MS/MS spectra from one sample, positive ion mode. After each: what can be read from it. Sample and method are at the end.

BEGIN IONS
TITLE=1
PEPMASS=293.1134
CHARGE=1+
293.114 100 C14H17N2O5+ (precursor)
275.139 9
275.103 12 C14H15N2O4+
262.128 5
249.123 36 C13H17N2O3+
232.096 5
231.112 13
144.066 5 C6H10NO3+
135.080 6 C9H11O+
126.055 7 C6H8NO2+
116.071 8 C5H10NO2+
111.044 5 C6H7O2+
99.045 5 C5H7O2+
87.045 6 C4H7O2+
85.029 12 C4H5O2+
84.081 6 C5H10N+
84.045 6 C4H6NO+
83.050 6 C5H7O+
74.061 5 C3H8NO+
72.082 5 C4H10N+
69.034 6 C4H5O+
56.050 6 C3H6N+
END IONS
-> Composition C14H17N2O5+; not identified further. Confidence 0.99. It comes off at 2.4 min.

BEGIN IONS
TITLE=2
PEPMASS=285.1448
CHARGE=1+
285.144 100 C13H21N2O5+ (precursor)
271.123 2
270.121 19 C12H18N2O5+•
267.133 1
253.118 3
252.111 9 C12H16N2O4+•
239.139 6
239.103 11 C11H15N2O4+
226.130 4
225.123 8 C11H17N2O3+
224.115 5
198.096 1
197.092 12 C9H13N2O3+
195.113 1 C10H15N2O2+
138.055 2 C7H8NO2+
135.044 2 C8H7O2+
128.071 1 C6H10NO2+
124.076 1 C7H10NO+
110.060 1 C6H8NO+
85.029 1 C4H5O2+
83.050 1 C5H7O+
70.066 2 C4H8N+
END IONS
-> Composition C13H21N2O5+; not identified further. Class: Carboxylic acids and derivatives. Confidence 1.00. It comes off at 1.7 min.

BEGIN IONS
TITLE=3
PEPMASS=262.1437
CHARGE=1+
262.144 100 C15H20NO3+ (precursor)
245.129 4
245.092 4
244.136 2
219.112 2
218.117 2
217.135 2
216.103 3 C13H14NO2+
152.071 2 C8H10NO2+
144.066 3 C6H10NO3+
128.071 2 C6H10NO2+
126.055 2 C6H8NO2+
118.086 4 C5H12NO2+
111.044 5 C6H7O2+
110.060 2 C6H8NO+
102.056 2 C4H8NO2+
98.060 2 C5H8NO+
95.050 2 C6H7O+
86.097 4 C5H12N+
84.045 5 C4H6NO+
83.050 2 C5H7O+
72.082 6 C4H10N+
END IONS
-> Composition C15H20NO3+; not identified further. Confidence 0.99. It comes off at 2.7 min.

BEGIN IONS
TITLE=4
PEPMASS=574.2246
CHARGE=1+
574.221 37 C26H33FN7O5S+ (precursor)
556.213 24 C26H31FN7O4S+
538.210 10
506.176 13
494.213 7
462.187 17
430.157 7
429.148 12
348.148 8
347.145 100
279.098 23
235.108 8 C12H15N2O3+
224.092 12
210.076 12
204.087 7
180.102 18
166.086 40
164.071 49 C9H10NO2+
152.070 13
138.055 13 C7H8NO2+
126.055 16 C6H8NO2+
84.045 8 C4H6NO+
END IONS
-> Best formula C26H32FN7O5S as [M+H]+; not identified further. It comes off at 1.9 min.

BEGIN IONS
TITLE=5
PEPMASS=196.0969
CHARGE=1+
196.097 3 C10H14NO3+ (precursor)
179.070 7 C10H11O3+
178.085 2
177.112 1
169.050 1
151.096 2
147.044 3
137.060 13 C8H9O2+
136.076 30 C8H10NO+
134.090 2
133.086 20
122.093 1
119.049 5 C8H7O+
107.071 6 C4H11O3+
91.055 3
90.064 8
89.060 100 C4H9O2+
END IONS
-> Composition C10H14NO3+; not identified further. Confidence 1.00. It comes off at 2.6 min.

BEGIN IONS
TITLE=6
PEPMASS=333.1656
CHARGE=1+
333.166 100 C14H25N2O7+ (precursor)
315.155 27 C14H23N2O6+
301.140 6 C13H21N2O6+
297.144 8
265.117 9
231.133 6
188.092 5 C8H14NO4+
168.065 5 C8H10NO3+
160.097 8 C7H14NO3+
138.055 6 C7H8NO2+
128.071 10 C6H10NO2+
126.055 6 C6H8NO2+
123.044 5 C7H7O2+
111.044 5 C6H7O2+
110.060 7 C6H8NO+
98.060 5 C5H8NO+
97.076 8 C5H9N2+
85.029 6 C4H5O2+
84.045 6 C4H6NO+
83.050 10 C5H7O+
81.034 5 C5H5O+
70.066 5 C4H8N+
END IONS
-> C14H25N2O7+; most likely C14H24N2O7 as [M+H]+. No structure assigned. Confidence 0.77. It comes off at 1.7 min.

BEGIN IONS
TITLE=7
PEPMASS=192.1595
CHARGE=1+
192.159 100 C9H22NO3+ (precursor)
175.152 6
174.149 73 C9H20NO2+
174.114 4
160.097 14
156.138 20 C9H18NO+
131.070 25
118.086 6 C5H12NO2+
116.107 11 C6H14NO+
114.091 3 C6H12NO+
113.060 3
103.039 6 C4H7O3+
102.055 4 C4H8NO2+
99.044 3
98.097 27 C6H12N+
98.061 5 C5H8NO+
88.076 4 C4H10NO+
86.061 3
74.061 9 C3H8NO+
71.050 5 C4H7O+
59.050 8 C3H7O+
57.034 6 C3H5O+
END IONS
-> C9H22NO3+; most likely C9H21NO3 as [M+H]+. No structure assigned. Confidence 0.95. It comes off at 1.1 min.

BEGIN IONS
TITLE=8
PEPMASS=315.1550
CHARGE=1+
315.156 100 C14H23N2O6+ (precursor)
300.131 5
297.145 6 C14H21N2O5+
283.129 4 C13H19N2O5+
271.092 6
269.115 4 C12H17N2O5+
227.103 7 C10H15N2O4+
168.066 4 C8H10NO3+
152.071 4 C8H10NO2+
140.071 4 C7H10NO2+
138.055 4 C7H8NO2+
128.071 4 C6H10NO2+
112.076 4 C6H10NO+
111.045 6 C6H7O2+
98.060 5 C5H8NO+
86.097 5 C5H12N+
86.061 4 C4H8NO+
84.082 4 C5H10N+
84.045 4 C4H6NO+
83.050 5 C5H7O+
72.082 5 C4H10N+
70.066 12 C4H8N+
END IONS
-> Composition C14H23N2O6+; not identified further. Confidence 0.99. It comes off at 2.5 min.

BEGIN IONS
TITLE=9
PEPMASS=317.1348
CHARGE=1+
317.134 100 C13H21N2O7+ (precursor)
302.112 14 C12H18N2O7+•
258.121 16 C11H18N2O5+•
242.090 5 C10H14N2O5+•
224.091 4
221.092 4 C11H13N2O3+
199.108 10 C9H15N2O3+
198.101 7 C9H14N2O3+•
152.071 4 C8H10NO2+
138.055 4 C7H8NO2+
135.044 5 C8H7O2+
129.103 4 C6H13N2O+
126.055 3 C6H8NO2+
98.060 4 C5H8NO+
86.097 4 C5H12N+
84.081 4 C5H10N+
84.045 6 C4H6NO+
82.066 3 C5H8N+
74.061 3 C3H8NO+
72.081 5 C4H10N+
70.066 6 C4H8N+
60.045 4 C2H6NO+
END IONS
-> C13H21N2O7+; most likely C13H20N2O7 as [M+H]+. No structure assigned. Confidence 0.96. It comes off at 1.6 min.

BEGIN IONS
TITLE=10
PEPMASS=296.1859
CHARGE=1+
296.187 100 C16H26NO4+ (precursor)
279.136 9
279.099 7
278.142 7
278.105 5
277.119 5
254.138 3
251.141 3
251.104 4
238.107 14 C12H16NO4+
236.128 13 C13H18NO3+
233.130 3
218.117 4
194.117 4 C11H16NO2+
178.086 8 C10H12NO2+
151.076 4 C9H11O2+
136.076 3 C8H10NO+
124.076 5 C7H10NO+
111.044 8 C6H7O2+
94.066 4 C6H8N+
88.040 28 C3H6NO2+
83.050 4 C5H7O+
END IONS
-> Composition C16H26NO4+; not identified further. Confidence 0.99. It comes off at 2.8 min.

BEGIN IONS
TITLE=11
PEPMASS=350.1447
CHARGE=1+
333.169 8
204.086 31 C8H14NO5+
194.081 8
186.076 28 C8H12NO4+
170.082 9 C8H12NO3+
168.065 30 C8H10NO3+
152.071 8 C8H10NO2+
144.066 30 C6H10NO3+
138.055 100 C7H8NO2+
135.044 10 C8H7O2+
128.071 12 C6H10NO2+
126.055 57 C6H8NO2+
111.044 12 C6H7O2+
110.060 10 C6H8NO+
99.044 7 C5H7O2+
98.061 13 C5H8NO+
97.029 8 C5H5O2+
96.045 7 C5H6NO+
85.029 14 C4H5O2+
84.045 24 C4H6NO+
83.050 11 C5H7O+
60.045 10 C2H6NO+
END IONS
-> Composition C14H24NO9+; not identified further. Confidence 1.00. It comes off at 1.8 min.

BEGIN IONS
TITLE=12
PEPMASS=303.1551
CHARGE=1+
303.155 100 C13H23N2O6+ (precursor)
289.135 3
288.131 25 C12H20N2O6+•
285.122 4 C13H19NO6+•
271.128 3
270.121 2
258.119 2
257.113 5 C11H17N2O5+
256.104 2
245.089 2
244.104 6
243.133 2
229.118 7
228.111 5 C10H16N2O4+•
213.086 2
197.092 2 C9H13N2O3+
184.084 2
128.070 2 C6H10NO2+
84.045 2 C4H6NO+
83.050 2 C5H7O+
80.948 2
60.045 2 C2H6NO+
END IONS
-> C13H23N2O6+; most likely C13H22N2O6 as [M+H]+. No structure assigned. Class: Carboxylic acids and derivatives. Confidence 0.93. It comes off at 1.2 min.

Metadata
Source given for the study: environmental samples
Preparation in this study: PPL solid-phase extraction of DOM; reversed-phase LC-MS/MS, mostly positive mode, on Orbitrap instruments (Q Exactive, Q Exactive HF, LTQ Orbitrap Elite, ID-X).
Material: algae extract 15% in marine DOM
Method: laboratory 12
Extract: PPL solid-phase extraction
Study: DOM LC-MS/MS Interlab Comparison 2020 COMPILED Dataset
